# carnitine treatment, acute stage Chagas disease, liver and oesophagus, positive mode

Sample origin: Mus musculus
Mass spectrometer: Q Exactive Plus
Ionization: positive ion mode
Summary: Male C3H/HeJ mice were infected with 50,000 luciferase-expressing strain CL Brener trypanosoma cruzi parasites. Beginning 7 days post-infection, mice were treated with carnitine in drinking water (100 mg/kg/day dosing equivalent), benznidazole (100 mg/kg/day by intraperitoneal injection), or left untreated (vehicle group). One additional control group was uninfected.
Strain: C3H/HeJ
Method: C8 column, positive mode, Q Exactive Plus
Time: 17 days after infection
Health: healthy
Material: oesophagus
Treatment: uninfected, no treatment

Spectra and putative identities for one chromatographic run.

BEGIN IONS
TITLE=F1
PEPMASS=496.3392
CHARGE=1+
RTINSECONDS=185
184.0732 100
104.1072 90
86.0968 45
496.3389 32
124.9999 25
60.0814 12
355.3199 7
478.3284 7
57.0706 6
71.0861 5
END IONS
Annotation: Ion formula C24H51NO7P+; adduct and structure open. Class: Glycerophospholipids.

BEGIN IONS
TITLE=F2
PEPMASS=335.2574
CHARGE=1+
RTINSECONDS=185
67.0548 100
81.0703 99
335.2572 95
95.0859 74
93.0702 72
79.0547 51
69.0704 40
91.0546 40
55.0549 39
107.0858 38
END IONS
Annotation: Ion formula C21H35O3+; adduct and structure open.

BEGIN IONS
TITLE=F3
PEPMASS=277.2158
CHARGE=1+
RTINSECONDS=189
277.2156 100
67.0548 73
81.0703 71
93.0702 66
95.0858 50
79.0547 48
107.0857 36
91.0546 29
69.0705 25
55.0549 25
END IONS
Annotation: Ion formula C18H29O2+; adduct and structure open.

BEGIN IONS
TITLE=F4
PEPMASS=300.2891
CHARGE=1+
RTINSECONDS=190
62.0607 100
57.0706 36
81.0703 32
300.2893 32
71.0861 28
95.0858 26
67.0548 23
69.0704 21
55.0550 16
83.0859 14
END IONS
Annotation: N-acylethanolamine; NAE 16:0; C18H37NO2; [M+H]+. The spectrum gives chain length, not branching or attachment site.

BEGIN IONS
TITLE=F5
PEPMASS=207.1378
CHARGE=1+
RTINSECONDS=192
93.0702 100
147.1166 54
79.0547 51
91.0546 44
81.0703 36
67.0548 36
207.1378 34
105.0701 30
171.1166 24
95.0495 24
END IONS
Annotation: Ion formula C13H19O2+; adduct and structure open.

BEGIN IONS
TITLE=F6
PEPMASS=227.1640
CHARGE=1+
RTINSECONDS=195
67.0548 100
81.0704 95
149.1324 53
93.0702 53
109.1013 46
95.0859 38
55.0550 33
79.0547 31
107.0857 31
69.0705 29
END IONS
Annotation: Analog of FA 18:3;O; mass difference -68.0626, -C5H8. Formula C13H22O3, [M+H]+. Treat the relationship as a lead only.

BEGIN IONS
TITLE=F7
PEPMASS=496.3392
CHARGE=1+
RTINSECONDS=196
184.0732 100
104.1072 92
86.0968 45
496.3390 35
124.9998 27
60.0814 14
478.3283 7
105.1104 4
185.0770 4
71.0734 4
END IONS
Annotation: Fragments are those of a lysophosphatidylcholine. Mass fits LPC 16:0, C24H50NO7P, as [M+H]+.

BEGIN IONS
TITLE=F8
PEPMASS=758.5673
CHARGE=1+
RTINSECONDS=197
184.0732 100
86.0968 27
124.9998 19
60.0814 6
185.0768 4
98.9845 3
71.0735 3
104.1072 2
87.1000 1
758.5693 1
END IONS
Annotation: phosphatidylcholine; PC 34:2; C42H80NO8P; [M+H]+. Sum composition; the individual chains are not resolved.

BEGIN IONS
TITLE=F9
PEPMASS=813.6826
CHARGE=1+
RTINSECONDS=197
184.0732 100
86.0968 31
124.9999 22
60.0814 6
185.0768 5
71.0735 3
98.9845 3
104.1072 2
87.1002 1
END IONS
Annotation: SM 42:2;O2, C47H93N2O6P, [M+H]+; sphingomyelin by its class-specific fragments. Only the total of carbons and double bonds is known.

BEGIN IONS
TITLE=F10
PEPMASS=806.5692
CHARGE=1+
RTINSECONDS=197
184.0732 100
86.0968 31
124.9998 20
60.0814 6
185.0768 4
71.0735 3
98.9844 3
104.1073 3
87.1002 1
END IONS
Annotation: Level 3: PC 38:6 | C46H80NO8P | [M+H]+. Only the total of carbons and double bonds is known.

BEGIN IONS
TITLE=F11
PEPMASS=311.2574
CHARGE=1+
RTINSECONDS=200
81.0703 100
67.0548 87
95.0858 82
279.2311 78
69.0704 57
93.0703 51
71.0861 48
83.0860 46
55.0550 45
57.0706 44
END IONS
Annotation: Ion formula C19H35O3+; adduct and structure open. Class: Fatty Acyls.

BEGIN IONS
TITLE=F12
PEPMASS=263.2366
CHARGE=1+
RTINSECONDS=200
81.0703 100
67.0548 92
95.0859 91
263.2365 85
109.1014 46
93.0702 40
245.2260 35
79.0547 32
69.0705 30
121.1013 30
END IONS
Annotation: Ion formula C18H31O+; adduct and structure open. Class: Fatty Acyls.

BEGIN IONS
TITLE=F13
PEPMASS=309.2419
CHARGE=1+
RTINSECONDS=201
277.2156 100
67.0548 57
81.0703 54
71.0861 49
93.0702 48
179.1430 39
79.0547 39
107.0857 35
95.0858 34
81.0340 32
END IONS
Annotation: Ion formula C19H33O3+; adduct and structure open. Class: Fatty Acyls.

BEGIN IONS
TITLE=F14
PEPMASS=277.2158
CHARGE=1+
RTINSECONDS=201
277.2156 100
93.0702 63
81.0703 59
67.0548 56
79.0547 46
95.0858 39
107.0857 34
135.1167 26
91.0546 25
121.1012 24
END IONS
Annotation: Ion formula C18H29O2+; adduct and structure open.

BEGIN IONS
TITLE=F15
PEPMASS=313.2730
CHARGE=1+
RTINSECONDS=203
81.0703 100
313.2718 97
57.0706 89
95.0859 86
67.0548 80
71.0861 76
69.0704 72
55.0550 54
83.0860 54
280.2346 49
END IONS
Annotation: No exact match. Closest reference: MG 18:1 ([M+H-H2O]+ 339.2894), shifted by -26.0157 (-C2H2). Ion formula C19H37O3+. The link is tentative.

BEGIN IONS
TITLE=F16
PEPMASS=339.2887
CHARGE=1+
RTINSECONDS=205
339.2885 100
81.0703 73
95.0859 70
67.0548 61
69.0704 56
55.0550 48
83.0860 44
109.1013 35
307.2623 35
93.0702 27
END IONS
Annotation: Ion formula C21H39O3+; adduct and structure open. Class: Glycerolipids.

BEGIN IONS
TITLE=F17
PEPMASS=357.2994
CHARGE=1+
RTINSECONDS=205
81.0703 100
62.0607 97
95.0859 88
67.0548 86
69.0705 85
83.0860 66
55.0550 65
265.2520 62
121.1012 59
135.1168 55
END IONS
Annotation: [M+H]+ of MG 18:1, C21H40O4.

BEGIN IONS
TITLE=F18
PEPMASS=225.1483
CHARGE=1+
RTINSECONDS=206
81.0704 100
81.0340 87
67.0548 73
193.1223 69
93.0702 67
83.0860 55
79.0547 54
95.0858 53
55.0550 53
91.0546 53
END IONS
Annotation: C13H21O3+; most likely C13H20O3 as [M+H]+. No structure assigned. Class: Fatty Acyls.
Candidates for C13H20O3 [M+H]+, with the chance of each: 0.19 methyl 8-(furan-2-yl)octanoate, COC(=O)CCCCCCCc1ccco1; 0.03 Methyl jasmonate, CCC=CCC1C(=O)CCC1CC(=O)OC; 0.78 none of these

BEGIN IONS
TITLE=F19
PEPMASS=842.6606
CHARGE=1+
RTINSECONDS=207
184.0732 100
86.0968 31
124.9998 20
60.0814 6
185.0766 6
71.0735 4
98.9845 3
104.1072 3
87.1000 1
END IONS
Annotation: phosphatidylcholine; PC 40:2; C48H92NO8P; [M+H]+. Sum composition; the individual chains are not resolved.

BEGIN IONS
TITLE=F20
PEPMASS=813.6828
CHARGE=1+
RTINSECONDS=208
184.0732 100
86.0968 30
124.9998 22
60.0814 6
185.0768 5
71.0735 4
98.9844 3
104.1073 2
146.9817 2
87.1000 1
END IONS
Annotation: Level 3: SM 42:2;O2 | C47H93N2O6P | [M+H]+. Sum composition; the individual chains are not resolved.

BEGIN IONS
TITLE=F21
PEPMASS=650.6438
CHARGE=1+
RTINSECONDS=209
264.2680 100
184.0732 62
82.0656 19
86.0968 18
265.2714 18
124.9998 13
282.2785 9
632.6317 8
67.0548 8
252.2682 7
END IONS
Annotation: ceramide; Cer 18:1;O2/24:0; C42H83NO3; [M+H]+.

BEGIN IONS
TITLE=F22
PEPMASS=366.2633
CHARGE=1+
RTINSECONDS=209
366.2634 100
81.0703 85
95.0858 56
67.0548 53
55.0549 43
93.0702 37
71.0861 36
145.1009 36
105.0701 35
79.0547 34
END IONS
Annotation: Ion formula C21H36NO4+; adduct and structure open.

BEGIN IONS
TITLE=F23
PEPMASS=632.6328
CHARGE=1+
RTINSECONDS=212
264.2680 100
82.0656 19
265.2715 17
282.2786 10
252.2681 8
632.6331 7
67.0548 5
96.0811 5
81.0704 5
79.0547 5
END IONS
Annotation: ceramide; Cer 18:1;O2/24:0; C42H83NO3; [M+H-H2O]+. Double-bond positions are not determined.

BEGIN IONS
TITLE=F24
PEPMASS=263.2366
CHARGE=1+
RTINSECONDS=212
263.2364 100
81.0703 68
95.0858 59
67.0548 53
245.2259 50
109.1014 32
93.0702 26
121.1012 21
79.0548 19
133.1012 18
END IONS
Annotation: Ion formula C18H31O+; adduct and structure open. Class: Fatty Acyls.

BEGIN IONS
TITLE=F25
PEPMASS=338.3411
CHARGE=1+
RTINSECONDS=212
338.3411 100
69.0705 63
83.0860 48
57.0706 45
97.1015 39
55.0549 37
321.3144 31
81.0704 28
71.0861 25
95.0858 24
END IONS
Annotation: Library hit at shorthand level: FA 22:1 amide | C22H43NO | [M+H]+. Double-bond position and branching are not determined. (fatty acid amide)

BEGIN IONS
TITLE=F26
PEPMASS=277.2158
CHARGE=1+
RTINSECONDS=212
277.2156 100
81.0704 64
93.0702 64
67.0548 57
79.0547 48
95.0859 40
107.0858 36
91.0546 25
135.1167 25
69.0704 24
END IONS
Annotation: Ion formula C18H29O2+; adduct and structure open. Possibly formed in the source.

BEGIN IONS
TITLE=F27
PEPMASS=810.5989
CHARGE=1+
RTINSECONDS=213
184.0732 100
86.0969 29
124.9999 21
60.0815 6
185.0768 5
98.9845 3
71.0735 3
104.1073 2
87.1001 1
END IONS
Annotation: Fragments are those of a phosphatidylcholine. Mass fits PC 38:4, C46H84NO8P, as [M+H]+. Only the total of carbons and double bonds is known.

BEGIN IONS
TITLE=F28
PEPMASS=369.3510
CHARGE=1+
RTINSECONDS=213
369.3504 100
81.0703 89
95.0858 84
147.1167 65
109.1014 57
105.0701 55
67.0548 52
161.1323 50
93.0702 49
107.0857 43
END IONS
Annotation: Ion formula C27H45+; adduct and structure open. Class: Steroids and steroid derivatives.

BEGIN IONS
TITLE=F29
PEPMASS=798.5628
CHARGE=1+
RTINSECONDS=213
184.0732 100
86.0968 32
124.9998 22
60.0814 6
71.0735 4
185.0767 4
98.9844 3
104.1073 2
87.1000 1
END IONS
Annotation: [M+H]+ of PC 36:4;O, C44H80NO9P.

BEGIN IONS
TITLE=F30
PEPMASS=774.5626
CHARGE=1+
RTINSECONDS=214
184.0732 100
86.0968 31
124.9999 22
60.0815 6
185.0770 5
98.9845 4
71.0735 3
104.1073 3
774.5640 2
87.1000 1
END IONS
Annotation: Ion formula C42H81NO9P+; adduct and structure open. Class: Glycerophospholipids.

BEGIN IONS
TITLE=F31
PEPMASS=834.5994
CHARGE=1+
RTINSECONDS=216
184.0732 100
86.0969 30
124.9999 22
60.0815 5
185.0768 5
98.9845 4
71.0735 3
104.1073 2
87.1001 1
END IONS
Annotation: Fragments are those of a phosphatidylcholine. Mass fits PC 40:6, C48H84NO8P, as [M+H]+. Sum composition; the individual chains are not resolved.

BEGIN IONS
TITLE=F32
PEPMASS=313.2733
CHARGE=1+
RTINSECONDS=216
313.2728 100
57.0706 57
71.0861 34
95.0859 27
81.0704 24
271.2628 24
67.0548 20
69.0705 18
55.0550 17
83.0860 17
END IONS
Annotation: Ion formula C19H37O3+; adduct and structure open. Class: Glycerolipids. Possibly formed in the source.

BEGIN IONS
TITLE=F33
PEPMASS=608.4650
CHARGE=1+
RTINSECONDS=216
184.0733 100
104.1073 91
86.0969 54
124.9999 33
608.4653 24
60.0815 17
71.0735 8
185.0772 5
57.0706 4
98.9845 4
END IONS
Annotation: LPC 24:0, C32H66NO7P, [M+H]+; lysophosphatidylcholine by its class-specific fragments. Branching and the place of the chain on the backbone are not determined.

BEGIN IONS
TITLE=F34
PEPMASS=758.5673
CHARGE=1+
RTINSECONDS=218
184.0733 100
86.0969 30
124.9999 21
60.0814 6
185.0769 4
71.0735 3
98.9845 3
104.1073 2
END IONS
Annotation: Lipid: PC 34:2 (C42H80NO8P, [M+H]+). Only the total of carbons and double bonds is known.

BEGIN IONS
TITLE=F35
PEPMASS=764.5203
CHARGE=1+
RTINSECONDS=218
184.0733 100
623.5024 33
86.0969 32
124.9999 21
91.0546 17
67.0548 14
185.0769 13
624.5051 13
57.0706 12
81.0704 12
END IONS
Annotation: Ion formula C41H76NNaO8P+; adduct and structure open. Class: Glycerophospholipids. This ion alone may not settle the call.

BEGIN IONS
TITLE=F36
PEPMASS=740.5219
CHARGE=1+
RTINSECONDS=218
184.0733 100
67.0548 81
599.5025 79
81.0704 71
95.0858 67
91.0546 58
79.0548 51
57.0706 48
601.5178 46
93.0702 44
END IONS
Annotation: Ion formula C41H75NO8P+; adduct and structure open. Class: Glycerophospholipids.

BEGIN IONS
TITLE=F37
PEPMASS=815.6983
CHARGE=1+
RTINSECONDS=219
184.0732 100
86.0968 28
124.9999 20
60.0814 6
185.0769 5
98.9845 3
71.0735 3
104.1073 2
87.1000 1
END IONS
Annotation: sphingomyelin; SM 42:1;O2; C47H95N2O6P; [M+H]+. Sum composition; the individual chains are not resolved.

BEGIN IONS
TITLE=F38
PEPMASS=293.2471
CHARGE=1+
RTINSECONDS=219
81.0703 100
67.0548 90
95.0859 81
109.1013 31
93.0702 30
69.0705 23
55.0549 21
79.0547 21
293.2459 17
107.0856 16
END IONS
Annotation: Ion formula C19H33O2+; adduct and structure open. Class: Fatty Acyls.
